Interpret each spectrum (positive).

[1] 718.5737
> 577.5185 999 [C37H69O4+]
> 184.0733 822 [C5H15NO4P+]
> 718.5740 161 [precursor]
> 578.5220 43
Annotation: Likely formula C40H80NO7P ([M+H]+, ion C40H81NO7P+). Class: Glycerophospholipids. (p = 0.94). tR 7.5 min. Energy setting: 23.

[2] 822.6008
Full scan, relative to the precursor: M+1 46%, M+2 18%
> 184.0731 999 [C5H15NO4P+]
> 822.5986 211 [precursor]
Annotation: Composition C47H85NO8P+; not identified further. (p = 0.99). tR 7.6 min. Energy setting: 23.

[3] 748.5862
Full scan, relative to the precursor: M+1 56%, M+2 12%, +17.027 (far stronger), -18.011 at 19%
> 184.0732 999 [C5H15NO4P+]
> 748.5834 232 [precursor]
> 185.0770 50
> 186.0779 22
Annotation: Fragments are those of a phosphatidylcholine. Mass fits PC 33:0, C41H82NO8P, as [M+H]+. tR 7.6 min. Energy setting: 23.

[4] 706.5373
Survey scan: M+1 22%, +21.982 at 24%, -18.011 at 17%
> 184.0732 999 [C5H15NO4P+]
> 565.5184 562 [C36H69O4+]
> 185.0768 29
Annotation: Composition C38H77NO8P+; not identified further. (p = 1.00). tR 7.6 min. Energy setting: 23.

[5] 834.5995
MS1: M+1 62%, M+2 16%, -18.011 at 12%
> 184.0733 999 [C5H15NO4P+]
> 834.6022 217 [precursor]
> 747.4903 68
Annotation: phosphatidylcholine; PC 40:6; C48H84NO8P; [M+H]+. tR 7.6 min. Energy setting: 23.

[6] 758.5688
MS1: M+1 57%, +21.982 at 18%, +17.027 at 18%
> 184.0732 999 [C5H15NO4P+]
> 758.5682 227 [precursor]
> 299.0615 38
> 617.5403 34
> 429.0874 20
Annotation: PC 34:2, C42H80NO8P, [M+H]+; phosphatidylcholine by its class-specific fragments. tR 7.6 min. Energy setting: 23.

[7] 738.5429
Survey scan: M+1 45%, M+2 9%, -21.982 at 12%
> 361.2736 999 [C23H37O3+]
> 378.2767 343 [C19H41NO4P+]
> 597.5695 216
> 184.0732 87 [C5H15NO4P+]
> 203.1794 53 [C15H23+]
> 269.2261 44 [C20H29+]
> 119.0854 26
> 362.2768 23
> 738.5402 21 [precursor]
> 596.5652 21
Annotation: Composition C42H77NO7P+; not identified further. (p = 1.00). tR 7.6 min. Energy setting: 23.

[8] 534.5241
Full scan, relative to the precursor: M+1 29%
> 264.2684 999 [C18H34N+]
> 534.5240 348 [precursor]
> 282.2790 140 [C18H36NO+]
> 516.5137 88 [C35H66NO+]
> 252.2685 74 [C17H34N+]
> 504.5138 55 [C34H66NO+]
> 270.2791 22
Annotation: ceramide; Cer 18:1;O2/17:0; C35H69NO3; [M+H-H2O]+. tR 7.6 min. Energy setting: 23.

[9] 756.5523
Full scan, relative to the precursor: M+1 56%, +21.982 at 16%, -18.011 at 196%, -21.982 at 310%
> 615.5332 999 [C40H71O4+]
> 756.5428 245
> 184.0733 200 [C5H15NO4P+]
> 327.2892 150 [C20H39O3+]
> 697.4761 97
> 713.4996 64
> 164.0083 64
> 573.4846 55
> 616.5369 36
> 146.9816 28
Annotation: Composition C42H79NO8P+; not identified further. (p = 0.96). tR 7.6 min. Energy setting: 23.

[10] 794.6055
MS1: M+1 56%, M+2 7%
> 184.0732 999 [C5H15NO4P+]
> 653.5489 384
> 735.4923 101
> 611.4998 60 [C33H72O7P+]
> 185.0766 28
Annotation: Lipid: PC O-38:5 (C46H84NO7P, [M+H]+). tR 7.7 min. Energy setting: 23.

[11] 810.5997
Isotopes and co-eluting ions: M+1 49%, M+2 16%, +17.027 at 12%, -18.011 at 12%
> 184.0731 999 [C5H15NO4P+]
> 810.5975 262 [precursor]
> 751.5162 31
Annotation: Lipid PC 38:4 (C46H84NO8P, [M+H]+); chains and positions are not fixed. (p = 0.99). tR 7.7 min. Energy setting: 23.

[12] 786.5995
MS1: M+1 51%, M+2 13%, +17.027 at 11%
> 184.0733 999 [C5H15NO4P+]
> 185.0769 221
> 186.0777 82
> 729.5323 28
Annotation: [M+H]+ of PC 36:2, C44H84NO8P (rule-based lipid annotation). tR 7.7 min. Energy setting: 23.

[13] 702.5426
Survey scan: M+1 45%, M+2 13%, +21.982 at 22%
> 339.2892 999 [C21H39O3+]
> 364.2610 224 [C18H39NO4P+]
> 313.2736 125 [C19H37O3+]
> 325.2737 47 [C20H37O3+]
> 390.2762 33
Annotation: Likely formula C39H76NO7P ([M+H]+, ion C39H77NO7P+). (p = 0.97). tR 7.7 min. Energy setting: 23.

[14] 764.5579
> 184.0733 999 [C5H15NO4P+]
> 387.2894 943 [C25H39O3+]
> 378.2769 208 [C19H41NO4P+]
> 500.3947 100
> 623.5381 69
> 102.1277 61 [C6H16N+]
> 185.0772 44
> 186.0774 43
> 361.2734 22
Annotation: Composition C44H79NO7P+; not identified further. Class: Glycerophospholipids. (p = 0.99). tR 7.7 min. Energy setting: 23.

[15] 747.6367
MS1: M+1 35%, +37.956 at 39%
> 184.0732 999 [C5H15NO4P+]
> 185.0770 37
Annotation: Likely formula C42H87N2O6P ([M+H]+, ion C42H88N2O6P+). Class: Sphingolipids. (p = 1.00). tR 7.8 min. Energy setting: 23.

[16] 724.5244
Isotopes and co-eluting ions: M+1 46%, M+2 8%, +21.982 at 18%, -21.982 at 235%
> 724.5241 999 [precursor]
> 681.4817 925 [C37H71NaO7P+]
> 164.0084 313 [C2H8NNaO4P+]
> 561.5234 107 [C37H69O3+]
> 583.5059 62 [C37H68NaO3+]
> 361.2730 55 [C23H37O3+]
> 600.5046 50
> 120.9661 46
> 145.9978 34
> 441.2381 34
Annotation: Likely formula C39H76NO7P ([M+Na]+, ion C39H76NNaO7P+). (p = 0.97). tR 7.8 min. Energy setting: 23.

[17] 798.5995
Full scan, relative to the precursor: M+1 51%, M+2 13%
> 184.0731 999 [C5H15NO4P+]
> 798.5978 277 [precursor]
> 739.5184 45
> 615.5229 24
Annotation: Likely formula C45H84NO8P ([M+H]+, ion C45H85NO8P+). (p = 0.99). tR 7.8 min. Energy setting: 23.

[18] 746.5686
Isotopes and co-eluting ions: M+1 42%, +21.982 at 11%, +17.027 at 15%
> 184.0731 999 [C5H15NO4P+]
> 746.5681 186 [precursor]
Annotation: Lipid PC 33:1 (C41H80NO8P, [M+H]+); chains and positions are not fixed. (p = 0.97). tR 7.8 min. Energy setting: 23.

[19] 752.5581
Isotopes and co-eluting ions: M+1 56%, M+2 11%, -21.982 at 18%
> 184.0733 999 [C5H15NO4P+]
> 363.2893 846 [C23H39O3+]
> 389.3049 404 [C25H41O3+]
> 390.2766 320 [C20H41NO4P+]
> 361.2736 147 [C23H37O3+]
> 364.2615 87 [C18H39NO4P+]
> 185.0769 71
> 392.2923 58 [C20H43NO4P+]
> 271.2422 56 [C20H31+]
> 205.1945 40
Annotation: Composition C43H79NO7P+; not identified further. (p = 0.97). tR 7.8 min. Energy setting: 23.

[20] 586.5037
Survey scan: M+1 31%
> 397.3313 999 [C24H45O4+]
> 425.3624 754 [C26H49O4+]
> 89.0598 151
> 133.0860 92
> 369.2999 91 [C22H41O4+]
> 228.9635 71
> 226.8007 53
> 243.2322 52 [C15H31O2+]
> 312.3429 49
> 177.1119 49
Annotation: Ion formula probably C34H68NO6+. tR 7.8 min. Energy setting: 23.

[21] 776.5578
> 184.0732 999 [C5H15NO4P+]
> 185.0769 212
> 385.2738 88 [C25H37O3+]
> 186.0777 64
> 392.2925 24
Annotation: Ion formula probably C45H79NO7P+. tR 7.8 min. Energy setting: 23.

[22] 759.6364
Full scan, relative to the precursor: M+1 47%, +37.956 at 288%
> 184.0733 999 [C5H15NO4P+]
> 618.5534 75
Annotation: Lipid SM 38:1;O2 (C43H87N2O6P, [M+H]+); chains and positions are not fixed. (p = 0.99). tR 7.8 min. Energy setting: 23.

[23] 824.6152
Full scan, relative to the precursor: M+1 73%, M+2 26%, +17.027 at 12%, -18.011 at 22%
> 184.0732 999 [C5H15NO4P+]
> 824.6178 245 [precursor]
> 765.4842 26
Annotation: Composition C47H87NO8P+; not identified further. (p = 0.92). tR 7.8 min. Energy setting: 23.

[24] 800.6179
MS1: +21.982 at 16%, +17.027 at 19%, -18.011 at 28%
> 184.0733 999 [C5H15NO4P+]
> 800.6157 264 [precursor]
> 185.0770 37
> 742.5402 34
> 757.5101 28
> 741.5352 26
> 618.5471 23
Annotation: Composition C45H87NO8P+; not identified further. Class: Glycerophospholipids. (p = 1.00). tR 7.9 min. Energy setting: 23.

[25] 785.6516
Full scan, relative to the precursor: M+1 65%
> 184.0733 999 [C5H15NO4P+]
Annotation: Lipid SM 40:2;O2 (C45H89N2O6P, [M+H]+); chains and positions are not fixed. (p = 0.96). tR 7.9 min. Energy setting: 23.

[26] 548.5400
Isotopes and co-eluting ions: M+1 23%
> 264.2684 999 [C18H34N+]
> 548.5392 410 [precursor]
> 278.2840 223 [C19H36N+]
> 282.2789 141 [C18H36NO+]
> 530.5289 100 [C36H68NO+]
> 252.2684 57 [C17H34N+]
> 518.5287 53 [C35H68NO+]
> 296.2947 34
> 284.2950 23
> 266.2840 21
Annotation: Fragments are those of a ceramide. Mass fits Cer 18:1;O2/18:0, C36H71NO3, as [M+H-H2O]+. tR 7.9 min. Energy setting: 23.

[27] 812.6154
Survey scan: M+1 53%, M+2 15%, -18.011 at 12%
> 184.0732 999 [C5H15NO4P+]
> 812.6171 206 [precursor]
Annotation: Likely formula C46H86NO8P ([M+H]+, ion C46H87NO8P+). (p = 0.99). tR 7.9 min. Energy setting: 23.

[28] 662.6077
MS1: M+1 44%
> 380.3522 999 [C24H46NO2+]
> 644.5969 107 [C42H78NO3+]
> 607.3905 94
> 551.3275 70
> 398.3629 64 [C24H48NO3+]
> 662.6058 61 [precursor]
Annotation: Composition C42H80NO4+; not identified further. (p = 1.00). tR 8.0 min. Energy setting: 23.

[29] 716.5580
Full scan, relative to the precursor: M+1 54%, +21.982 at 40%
> 339.2891 999 [C21H39O3+]
> 378.2764 260 [C19H41NO4P+]
> 327.2889 228 [C20H39O3+]
> 325.2734 154 [C20H37O3+]
> 184.0731 143 [C5H15NO4P+]
> 353.3047 78 [C22H41O3+]
> 390.2766 60 [C20H41NO4P+]
> 392.2923 50 [C20H43NO4P+]
> 716.5600 41 [precursor]
Annotation: Composition C40H79NO7P+; not identified further. (p = 1.00). tR 8.0 min. Energy setting: 23.

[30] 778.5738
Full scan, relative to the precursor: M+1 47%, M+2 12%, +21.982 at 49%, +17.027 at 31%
> 184.0733 999 [C5H15NO4P+]
> 387.2894 210 [C25H39O3+]
> 392.2925 49 [C20H43NO4P+]
> 185.0770 29
> 186.0777 20
Annotation: Composition C45H81NO7P+; not identified further. (p = 0.97). tR 8.0 min. Energy setting: 23.

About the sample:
Organism: Homo sapiens
Acquired on: Thermo Orbitrap Exploris 240
Preparation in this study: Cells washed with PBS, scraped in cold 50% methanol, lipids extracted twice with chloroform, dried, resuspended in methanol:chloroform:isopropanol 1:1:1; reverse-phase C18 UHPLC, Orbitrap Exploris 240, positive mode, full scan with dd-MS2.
Sample metadata: strain: HFF-hTERT fibroblasts; material: cultured fibroblast cells; time: 24 hours post infection; treatment: mock infection; sample source: Primary human fibroblast cells (HFF)
Title: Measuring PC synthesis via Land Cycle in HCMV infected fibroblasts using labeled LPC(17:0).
